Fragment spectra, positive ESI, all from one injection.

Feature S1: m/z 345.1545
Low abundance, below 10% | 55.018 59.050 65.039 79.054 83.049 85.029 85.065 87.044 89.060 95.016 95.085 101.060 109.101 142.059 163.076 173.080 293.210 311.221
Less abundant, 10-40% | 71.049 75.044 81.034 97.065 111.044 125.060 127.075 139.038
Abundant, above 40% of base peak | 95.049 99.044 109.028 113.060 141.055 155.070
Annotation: Peaks explained: 155.070 C8H11O3+, 141.055 C7H9O3+, 109.028 C6H5O2+. Ion formula C16H25O8+; adduct and structure open. (p = 0.93). Retention time: 5.2 min.

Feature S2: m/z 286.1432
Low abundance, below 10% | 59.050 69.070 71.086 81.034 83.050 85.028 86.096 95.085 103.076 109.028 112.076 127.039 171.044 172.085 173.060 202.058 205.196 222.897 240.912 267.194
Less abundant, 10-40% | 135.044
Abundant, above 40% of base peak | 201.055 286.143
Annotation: Assigned ions: 201.055 C12H9O3+, 173.060 C11H9O2+, 171.044 C11H7O2+, 135.044 C8H7O2+, 112.076 C6H10NO+, 86.096 C5H12N+. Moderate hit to Piperine, O=C(C=CC=Cc1ccc2c(c1)OCO2)N1CCCCC1; C17H19NO3 as [M+H]+. The formula is firmer than the structure. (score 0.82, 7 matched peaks). Retention time: 5.3 min.

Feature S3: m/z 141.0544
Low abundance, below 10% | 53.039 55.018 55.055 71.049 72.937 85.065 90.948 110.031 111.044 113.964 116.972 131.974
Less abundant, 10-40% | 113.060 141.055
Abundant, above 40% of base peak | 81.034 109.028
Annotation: Fragment formulas: 113.060 C6H9O2+, 109.028 C6H5O2+, 81.034 C5H5O+, 71.049 C4H7O+. Ion formula C7H9O3+; adduct and structure open. (p = 1.00). Retention time: 5.3 min.

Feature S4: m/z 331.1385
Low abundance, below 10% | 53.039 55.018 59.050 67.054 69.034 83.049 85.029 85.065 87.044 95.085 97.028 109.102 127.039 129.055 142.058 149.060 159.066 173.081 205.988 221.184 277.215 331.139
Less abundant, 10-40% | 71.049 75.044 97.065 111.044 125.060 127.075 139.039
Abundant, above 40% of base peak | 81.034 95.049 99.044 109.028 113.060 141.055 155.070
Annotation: Peaks explained: 155.070 C8H11O3+, 141.055 C7H9O3+, 113.060 C6H9O2+, 109.028 C6H5O2+, 99.044 C5H7O2+, 81.034 C5H5O+. Best ion formula, uncertain: C15H23O8+. (p = 0.59). Retention time: 5.3 min.

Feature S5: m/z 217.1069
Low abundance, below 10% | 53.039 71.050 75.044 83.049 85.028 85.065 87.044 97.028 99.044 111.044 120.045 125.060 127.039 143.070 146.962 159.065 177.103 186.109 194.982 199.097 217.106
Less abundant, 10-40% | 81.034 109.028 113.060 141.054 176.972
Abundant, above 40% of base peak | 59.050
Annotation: Ion formula C10H17O5+; adduct and structure open. (p = 0.93). Retention time: 5.4 min.

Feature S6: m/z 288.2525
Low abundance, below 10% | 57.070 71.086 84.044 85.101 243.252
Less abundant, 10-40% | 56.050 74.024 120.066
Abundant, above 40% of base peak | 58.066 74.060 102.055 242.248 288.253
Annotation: Ion C16H34NO3+, likely [M+H]+ of C16H33NO3; structure open. Class: Carboxylic acids and derivatives. (p = 0.95). Retention time: 5.4 min.

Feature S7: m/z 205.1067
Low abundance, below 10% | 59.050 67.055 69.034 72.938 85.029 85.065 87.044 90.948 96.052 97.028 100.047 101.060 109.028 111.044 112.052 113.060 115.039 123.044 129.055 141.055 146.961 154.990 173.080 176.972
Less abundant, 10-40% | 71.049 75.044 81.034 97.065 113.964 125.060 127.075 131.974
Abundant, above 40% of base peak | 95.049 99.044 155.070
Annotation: Peaks explained: 155.070 C8H11O3+, 125.060 C7H9O2+, 99.044 C5H7O2+, 95.049 C6H7O+. Ion formula C9H17O5+; adduct and structure open. (p = 0.99). Retention time: 5.4 min.

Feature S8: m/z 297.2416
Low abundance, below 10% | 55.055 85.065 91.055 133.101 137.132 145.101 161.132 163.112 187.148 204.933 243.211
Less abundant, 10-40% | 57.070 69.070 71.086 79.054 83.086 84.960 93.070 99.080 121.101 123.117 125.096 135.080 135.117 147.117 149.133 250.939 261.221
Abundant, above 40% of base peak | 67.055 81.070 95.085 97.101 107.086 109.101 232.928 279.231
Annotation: Ion formula C18H33O3+; adduct and structure open. (p = 1.00). Retention time: 5.4 min.

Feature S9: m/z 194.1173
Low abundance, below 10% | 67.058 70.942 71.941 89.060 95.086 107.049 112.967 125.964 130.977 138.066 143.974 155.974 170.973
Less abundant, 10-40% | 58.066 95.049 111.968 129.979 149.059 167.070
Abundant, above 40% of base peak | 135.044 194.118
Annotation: Ion formula C11H16NO2+; adduct and structure open. (p = 0.97). Retention time: 5.5 min.

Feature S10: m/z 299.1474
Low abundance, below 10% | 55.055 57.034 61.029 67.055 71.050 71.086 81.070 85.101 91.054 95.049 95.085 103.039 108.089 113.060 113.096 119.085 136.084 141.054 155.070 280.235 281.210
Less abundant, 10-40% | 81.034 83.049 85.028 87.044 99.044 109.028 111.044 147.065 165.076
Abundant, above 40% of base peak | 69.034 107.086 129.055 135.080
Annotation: Peaks explained: 135.080 C9H11O+, 129.055 C6H9O3+, 107.086 C8H11+, 69.034 C4H5O+. Ion C15H23O6+, likely [M+H]+ of C15H22O6; structure open. (p = 0.97). Retention time: 5.5 min.
Candidates for C15H22O6 [M+H]+, with the chance of each: Cc1ccc(C2OCC(O)C(C(O)C(O)CO)O2)cc1C: 0.14 | Cc1ccc(C2OC(CO)C(O)C(C(O)CO)O2)cc1C: 0.11 | Cc1ccc(C2OCC(O)C(C(O)C(O)CO)O2)c(C)c1: 0.05 | not listed: 0.70

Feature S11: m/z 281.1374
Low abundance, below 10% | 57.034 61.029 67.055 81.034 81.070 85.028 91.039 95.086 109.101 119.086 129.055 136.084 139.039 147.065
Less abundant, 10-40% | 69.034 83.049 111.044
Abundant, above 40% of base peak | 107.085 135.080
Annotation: Ion formula C15H21O5+; adduct and structure open. (p = 1.00). Retention time: 5.5 min.
Candidates for C15H22O6 [M+H-H2O]+, with the chance of each: Cc1ccc(C2OC(CO)C(O)C(C(O)CO)O2)cc1C: 0.27 | Cc1ccc(C2OCC(O)C(C(O)C(O)CO)O2)cc1C: 0.09 | Cc1ccc(C2OCC(O)C(C(O)C(O)CO)O2)c(C)c1: 0.07 | not listed: 0.57

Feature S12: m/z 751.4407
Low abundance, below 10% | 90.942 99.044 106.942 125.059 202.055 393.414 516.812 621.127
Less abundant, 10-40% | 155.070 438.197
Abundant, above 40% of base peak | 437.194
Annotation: Unknown. Retention time: 5.5 min.

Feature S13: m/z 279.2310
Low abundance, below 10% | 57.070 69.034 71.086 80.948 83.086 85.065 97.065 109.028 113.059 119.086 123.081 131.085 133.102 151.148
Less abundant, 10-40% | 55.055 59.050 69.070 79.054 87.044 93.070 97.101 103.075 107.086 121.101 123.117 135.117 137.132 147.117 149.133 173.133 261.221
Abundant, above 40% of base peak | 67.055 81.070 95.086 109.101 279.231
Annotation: Fragment formulas: 95.086 C7H11+, 81.070 C6H9+. Ion formula C18H31O2+; adduct and structure open. (p = 1.00). Retention time: 5.6 min.

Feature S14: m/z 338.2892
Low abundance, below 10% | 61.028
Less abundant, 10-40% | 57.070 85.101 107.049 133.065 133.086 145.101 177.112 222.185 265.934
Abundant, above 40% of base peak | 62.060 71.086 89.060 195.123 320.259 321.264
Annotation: Fragments: 321.264 C17H37O5+, 222.185 C14H24NO+, 195.123 C8H19O5+, 85.101 C6H13+, 71.086 C5H11+, 57.070 C4H9+. Ion formula C17H40NO5+; adduct and structure open. Class: Organooxygen compounds. (p = 1.00). Retention time: 5.6 min.

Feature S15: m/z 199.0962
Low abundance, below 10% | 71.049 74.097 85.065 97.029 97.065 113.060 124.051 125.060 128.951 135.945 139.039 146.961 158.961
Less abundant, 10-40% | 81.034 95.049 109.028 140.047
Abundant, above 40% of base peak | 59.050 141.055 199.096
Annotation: Fragments: 141.055 C7H9O3+, 113.060 C6H9O2+, 109.028 C6H5O2+, 95.049 C6H7O+, 81.034 C5H5O+, 59.050 C3H7O+. Ion formula C10H15O4+; adduct and structure open. (p = 0.99). Retention time: 5.6 min.

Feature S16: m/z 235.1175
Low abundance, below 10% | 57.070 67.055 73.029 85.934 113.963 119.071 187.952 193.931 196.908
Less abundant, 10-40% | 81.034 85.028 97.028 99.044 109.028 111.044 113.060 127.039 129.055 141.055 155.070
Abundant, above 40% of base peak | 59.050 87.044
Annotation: Ion formula C10H19O6+; adduct and structure open. (p = 0.99). Retention time: 5.6 min.

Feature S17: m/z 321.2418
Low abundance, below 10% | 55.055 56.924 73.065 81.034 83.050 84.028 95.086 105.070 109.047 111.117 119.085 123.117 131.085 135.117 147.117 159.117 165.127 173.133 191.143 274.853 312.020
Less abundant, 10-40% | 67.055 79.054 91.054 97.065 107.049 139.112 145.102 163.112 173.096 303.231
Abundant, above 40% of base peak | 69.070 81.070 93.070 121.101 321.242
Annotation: Ion formula C20H33O3+; adduct and structure open. (p = 0.99). Retention time: 5.8 min.

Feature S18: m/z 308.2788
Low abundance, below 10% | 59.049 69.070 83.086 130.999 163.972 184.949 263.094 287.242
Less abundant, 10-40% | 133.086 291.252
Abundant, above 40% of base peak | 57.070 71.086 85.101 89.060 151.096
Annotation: Ion C16H38NO4+, likely [M+NH4]+ of C16H34O4; structure open. (p = 0.96). Retention time: 5.8 min.
Candidates for C16H34O4 [M+NH4]+, with the chance of each: 2-[2-(2-decoxyethoxy)ethoxy]ethanol, CCCCCCCCCCOCCOCCOCCO: 0.49 | 2-[2-[2-(8-methylnonoxy)ethoxy]ethoxy]ethanol, CC(C)CCCCCCCOCCOCCOCCO: 0.14 | 2-[2-[2-(3-methylnonoxy)ethoxy]ethoxy]ethanol, CCCCCCC(C)CCOCCOCCOCCO: 0.06 | 2-[2-[2-(7-methylnonoxy)ethoxy]ethoxy]ethanol, CCC(C)CCCCCCOCCOCCOCCO: 0.04 | not listed: 0.27

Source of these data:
Organism: Homo sapiens
Instrument: Q Exactive
Preparation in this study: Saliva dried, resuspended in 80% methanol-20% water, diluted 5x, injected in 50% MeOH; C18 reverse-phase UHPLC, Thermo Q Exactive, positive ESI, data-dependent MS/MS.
Extract: 80% methanol
Material: saliva
Time: 10:00 h
Data set: SEED - Saliva Dataset
Tags: saliva, human, SEED
Repository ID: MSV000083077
